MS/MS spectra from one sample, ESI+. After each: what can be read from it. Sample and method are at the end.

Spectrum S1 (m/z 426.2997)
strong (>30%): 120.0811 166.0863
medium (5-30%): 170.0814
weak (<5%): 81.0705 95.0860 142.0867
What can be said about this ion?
FA 18:3 amide of phenylalanine, C27H39NO3, [M+H]+ (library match). (N-acyl amide). Retention 7.2 min.
Peak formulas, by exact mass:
  166.0863: C9H12NO2+
  120.0811: C8H10N+
  95.0860: C7H11+
  81.0705: C6H9+

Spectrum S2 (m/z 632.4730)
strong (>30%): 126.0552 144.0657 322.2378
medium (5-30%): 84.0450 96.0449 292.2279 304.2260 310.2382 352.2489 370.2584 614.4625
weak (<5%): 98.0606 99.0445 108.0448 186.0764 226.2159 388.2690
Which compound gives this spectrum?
Ion C34H66NO9+, likely [M+H]+ of C34H65NO9; structure open. Retention 7.5 min.
Structure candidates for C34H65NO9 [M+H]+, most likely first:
  CCCCCCCCCCCC(O)CC(=O)NC1C(O)OC(CO)C(O)C1OC(=O)CC(O)CCCCCCCCCCC (in silico): 12%
  CCCCCCCCCCCC(O)CC(=O)OC(CCCCCCCCCCC)CC(=O)NC(C=O)C(O)C(O)C(O)CO: 8%
  none of these: 80%
Peak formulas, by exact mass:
  614.4625: C34H64NO8+
  322.2378: C19H32NO3+
  310.2382: C18H32NO3+
  292.2279: C18H30NO2+
  144.0657: C6H10NO3+
  126.0552: C6H8NO2+
  98.0606: C5H8NO+
  96.0449: C5H6NO+
  84.0450: C4H6NO+

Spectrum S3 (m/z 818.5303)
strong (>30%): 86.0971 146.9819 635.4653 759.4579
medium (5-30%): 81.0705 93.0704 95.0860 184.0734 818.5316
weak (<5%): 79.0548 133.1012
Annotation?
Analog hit: PC 36:4 | [M+Na]+ | delta +13.9793 | +O -H2. That gives C44H78NO9P ([M+Na]+). Treat the relationship as a lead only. Retention 7.5 min.
Peak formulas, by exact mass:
  818.5316: C44H78NNaO9P+ precursor
  759.4579: C41H69NaO9P+
  146.9819: C2H5NaO4P+
  133.1012: C10H13+
  95.0860: C7H11+
  93.0704: C7H9+
  86.0971: C5H12N+
  81.0705: C6H9+
  79.0548: C6H7+

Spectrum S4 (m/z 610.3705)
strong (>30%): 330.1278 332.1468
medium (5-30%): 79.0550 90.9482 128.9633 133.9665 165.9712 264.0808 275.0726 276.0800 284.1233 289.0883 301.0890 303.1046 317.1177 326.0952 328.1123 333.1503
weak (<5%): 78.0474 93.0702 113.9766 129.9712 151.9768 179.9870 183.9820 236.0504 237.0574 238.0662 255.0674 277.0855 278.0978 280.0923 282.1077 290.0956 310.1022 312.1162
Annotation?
Unassigned. Retention 7.2 min.

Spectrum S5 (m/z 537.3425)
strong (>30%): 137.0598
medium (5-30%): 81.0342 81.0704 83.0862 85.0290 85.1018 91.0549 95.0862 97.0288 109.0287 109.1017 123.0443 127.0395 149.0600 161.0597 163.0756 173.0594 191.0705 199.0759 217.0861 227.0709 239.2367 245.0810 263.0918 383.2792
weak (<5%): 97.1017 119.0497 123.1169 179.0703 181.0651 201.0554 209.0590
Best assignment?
Ion formula C30H49O8+; adduct and structure open. Retention 7.3 min.
Peak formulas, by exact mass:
  383.2792: C22H39O5+
  263.0918: C14H15O5+
  245.0810: C14H13O4+
  227.0709: C14H11O3+
  217.0861: C13H13O3+
  199.0759: C13H11O2+
  191.0705: C11H11O3+
  181.0651: C13H9O+
  173.0594: C11H9O2+
  163.0756: C10H11O2+
  161.0597: C10H9O2+
  149.0600: C9H9O2+
  137.0598: C8H9O2+
  127.0395: C6H7O3+
  123.0443: C7H7O2+
  109.1017: C8H13+
  109.0287: C6H5O2+
  97.0288: C5H5O2+
  95.0862: C7H11+
  91.0549: C7H7+
  85.1018: C6H13+
  85.0290: C4H5O2+
  83.0862: C6H11+
  81.0704: C6H9+
  81.0342: C5H5O+

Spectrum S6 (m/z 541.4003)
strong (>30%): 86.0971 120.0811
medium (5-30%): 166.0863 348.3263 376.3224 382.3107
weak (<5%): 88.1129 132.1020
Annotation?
Ion C33H53N2O4+, likely [M+H]+ of C33H52N2O4; structure open. Likely class: Carboxylic acids and derivatives. Retention 7.7 min.
Structure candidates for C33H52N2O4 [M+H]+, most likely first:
  CCCCCC=CCC=CCCCCCCCC(=O)NC(C(=O)NC(Cc1ccccc1)C(=O)O)C(C)CC (in silico): 7%
  CCCCCC=CCC=CCCCCCCCC(=O)NC(CC(C)C)C(=O)NC(Cc1ccccc1)C(=O)O (in silico): 5%
  CCCCCC=CCC=CCCCCCCCC(=O)NC(Cc1ccccc1)C(=O)NC(C(=O)O)C(C)CC (in silico): 3%
  none of these: 85%
Peak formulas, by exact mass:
  382.3107: C26H40NO+
  376.3224: C24H42NO2+
  348.3263: C23H42NO+
  166.0863: C9H12NO2+
  120.0811: C8H10N+
  86.0971: C5H12N+

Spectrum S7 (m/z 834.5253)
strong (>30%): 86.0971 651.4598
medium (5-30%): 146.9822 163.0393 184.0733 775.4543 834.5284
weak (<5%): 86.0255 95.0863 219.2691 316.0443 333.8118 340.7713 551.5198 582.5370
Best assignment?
Ion formula C44H78NNaO10P+; adduct and structure open. Likely class: Glycerophospholipids. Another ion of the same compound would help confirm this. Retention 7.5 min.
Peak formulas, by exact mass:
  834.5284: C44H78NNaO10P+ precursor
  775.4543: C41H69NaO10P+
  163.0393: C9H7O3+
  146.9822: C2H5NaO4P+
  95.0863: C7H11+
  86.0971: C5H12N+

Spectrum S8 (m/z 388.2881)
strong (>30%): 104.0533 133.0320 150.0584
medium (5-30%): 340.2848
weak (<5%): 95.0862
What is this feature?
Level 2: Met-C16:0 | C21H41NO3S | [M+H]+ | CCCCCCCCCCCCCCCC(=O)NC(CCSC)C(=O)O Chain, branch and double-bond positions are not determined. Retention 7.4 min.
Peak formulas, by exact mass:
  340.2848: C20H38NO3+
  150.0584: C5H12NO2S+
  133.0320: C5H9O2S+
  104.0533: C4H10NS+
  95.0862: C7H11+

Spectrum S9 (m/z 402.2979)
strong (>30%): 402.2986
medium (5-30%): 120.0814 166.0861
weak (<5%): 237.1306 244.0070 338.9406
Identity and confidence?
Not annotated. Retention 7.3 min.

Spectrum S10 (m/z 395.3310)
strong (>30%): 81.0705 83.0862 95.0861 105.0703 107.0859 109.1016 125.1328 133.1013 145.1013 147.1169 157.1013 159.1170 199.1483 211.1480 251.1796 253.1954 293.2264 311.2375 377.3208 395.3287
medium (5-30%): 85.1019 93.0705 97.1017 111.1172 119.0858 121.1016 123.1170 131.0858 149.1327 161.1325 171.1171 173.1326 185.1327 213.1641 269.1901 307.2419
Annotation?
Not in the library, but it fragments like Ergosterol (CC(C)C(C)C=CC(C)C1CCC2C3=CC=C4CC(O)CCC4(C)C3CCC21C) offset by -2.0157 = -H2. That gives C28H42O ([M+H]+). Probably two fewer hydrogens (one more ring or double bond); the site is not known. The scaffold is a hypothesis. Retention 7.1 min.
Peak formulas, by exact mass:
  395.3287: C28H43O+ precursor
  377.3208: C28H41+
  311.2375: C22H31O+
  307.2419: C23H31+
  293.2264: C22H29+
  269.1901: C19H25O+
  253.1954: C19H25+
  251.1796: C19H23+
  213.1641: C16H21+
  211.1480: C16H19+
  199.1483: C15H19+
  185.1327: C14H17+
  173.1326: C13H17+
  171.1171: C13H15+
  161.1325: C12H17+
  159.1170: C12H15+
  157.1013: C12H13+
  149.1327: C11H17+
  147.1169: C11H15+
  145.1013: C11H13+
  133.1013: C10H13+
  131.0858: C10H11+
  125.1328: C9H17+
  123.1170: C9H15+
  119.0858: C9H11+
  109.1016: C8H13+
  107.0859: C8H11+
  105.0703: C8H9+
  95.0861: C7H11+
  93.0705: C7H9+
  83.0862: C6H11+
  81.0705: C6H9+

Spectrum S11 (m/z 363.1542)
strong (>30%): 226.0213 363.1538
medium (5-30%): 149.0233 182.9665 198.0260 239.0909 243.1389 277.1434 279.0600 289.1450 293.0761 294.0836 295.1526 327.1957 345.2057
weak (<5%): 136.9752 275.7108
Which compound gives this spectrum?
Unassigned. Retention 7.3 min.

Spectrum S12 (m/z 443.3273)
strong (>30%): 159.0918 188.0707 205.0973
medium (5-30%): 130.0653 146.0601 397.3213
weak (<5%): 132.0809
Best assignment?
[M+H]+ of C16:0 N-Acyl Tryptophan (C27H42N2O3); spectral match. CCCCCCCCCCCCCCCC(=O)NC(Cc1c[nH]c2ccccc12)C(=O)O Chain, branch and double-bond positions are not determined. Class: Organic acids and derivatives > Carboxylic acids and derivatives. Retention 7.5 min.
Peak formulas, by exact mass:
  397.3213: C26H41N2O+
  205.0973: C11H13N2O2+
  188.0707: C11H10NO2+
  159.0918: C10H11N2+
  146.0601: C9H8NO+
  132.0809: C9H10N+
  130.0653: C9H8N+

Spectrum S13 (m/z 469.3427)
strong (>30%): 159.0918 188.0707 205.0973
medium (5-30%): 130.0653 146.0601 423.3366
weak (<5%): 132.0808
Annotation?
Ion C29H45N2O3+, likely [M+H]+ of C29H44N2O3; structure open. Likely class: Carboxylic acids and derivatives. Retention 7.6 min.
Peak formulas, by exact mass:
  205.0973: C11H13N2O2+
  188.0707: C11H10NO2+
  159.0918: C10H11N2+
  146.0601: C9H8NO+
  130.0653: C9H8N+

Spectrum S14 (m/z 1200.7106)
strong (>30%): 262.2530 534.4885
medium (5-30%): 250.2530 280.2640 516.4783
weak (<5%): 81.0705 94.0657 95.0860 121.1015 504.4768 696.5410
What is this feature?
Not annotated. Retention 7.6 min.

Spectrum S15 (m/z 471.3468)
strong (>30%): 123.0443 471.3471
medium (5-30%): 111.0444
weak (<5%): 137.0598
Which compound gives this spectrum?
Ion formula C30H47O4+; adduct and structure open. Likely class: Phenols. Retention 7.3 min.
Peak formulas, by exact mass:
  471.3471: C30H47O4+ precursor
  123.0443: C7H7O2+
  111.0444: C6H7O2+

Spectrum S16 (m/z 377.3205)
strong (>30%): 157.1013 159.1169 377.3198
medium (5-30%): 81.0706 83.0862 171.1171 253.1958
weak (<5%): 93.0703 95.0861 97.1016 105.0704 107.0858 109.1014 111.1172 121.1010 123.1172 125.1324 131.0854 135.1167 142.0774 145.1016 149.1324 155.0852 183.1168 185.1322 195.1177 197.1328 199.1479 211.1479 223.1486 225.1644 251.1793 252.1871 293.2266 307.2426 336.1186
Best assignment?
Ion formula C28H41+; adduct and structure open. Retention 7.1 min.
Structure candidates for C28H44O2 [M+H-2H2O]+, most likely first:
  CC1=C(C=CC2=CCCC3(C)C2CCC3C(C)C=CC(C)C(C)C)CC(O)CC1O: 6%
  CC(C)C(C)C=CC(C)C1CCC2C3=C(CCC21C)C1(C)CCC(O)CC1(O)C=C3 (in silico): 5%
  none of these: 89%
Peak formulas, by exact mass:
  377.3198: C28H41+ precursor
  307.2426: C23H31+
  293.2266: C22H29+
  253.1958: C19H25+
  211.1479: C16H19+
  199.1479: C15H19+
  197.1328: C15H17+
  185.1322: C14H17+
  183.1168: C14H15+
  171.1171: C13H15+
  159.1169: C12H15+
  157.1013: C12H13+
  155.0852: C12H11+
  149.1324: C11H17+
  135.1167: C10H15+
  125.1324: C9H17+
  123.1172: C9H15+
  109.1014: C8H13+
  107.0858: C8H11+
  97.1016: C7H13+
  95.0861: C7H11+
  93.0703: C7H9+
  83.0862: C6H11+
  81.0706: C6H9+

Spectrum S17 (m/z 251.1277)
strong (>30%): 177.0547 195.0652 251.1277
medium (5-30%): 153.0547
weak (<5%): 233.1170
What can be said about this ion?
Ion formula C14H19O4+; adduct and structure open. Retention 7.3 min.
Peak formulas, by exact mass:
  251.1277: C14H19O4+ precursor
  195.0652: C10H11O4+
  177.0547: C10H9O3+
  153.0547: C8H9O3+

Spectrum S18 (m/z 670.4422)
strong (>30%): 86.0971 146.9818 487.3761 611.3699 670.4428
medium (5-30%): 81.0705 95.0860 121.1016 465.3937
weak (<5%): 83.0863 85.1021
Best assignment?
Ion C34H66NNaO8P+, likely [M+Na]+ of C34H66NO8P; structure open. Likely class: Glycerophospholipids. Retention 7.5 min.
Peak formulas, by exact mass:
  670.4428: C34H66NNaO8P+ precursor
  611.3699: C31H57NaO8P+
  487.3761: C29H52NaO4+
  465.3937: C27H54NaO4+
  146.9818: C2H5NaO4P+
  95.0860: C7H11+
  86.0971: C5H12N+
  81.0705: C6H9+

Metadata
Organism: Mus musculus
Instrument: Q Exactive
Extract: methanol-water (4:1)
Method: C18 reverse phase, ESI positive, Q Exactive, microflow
Material: feces
Title: 09182020 Mouse diet study microflow
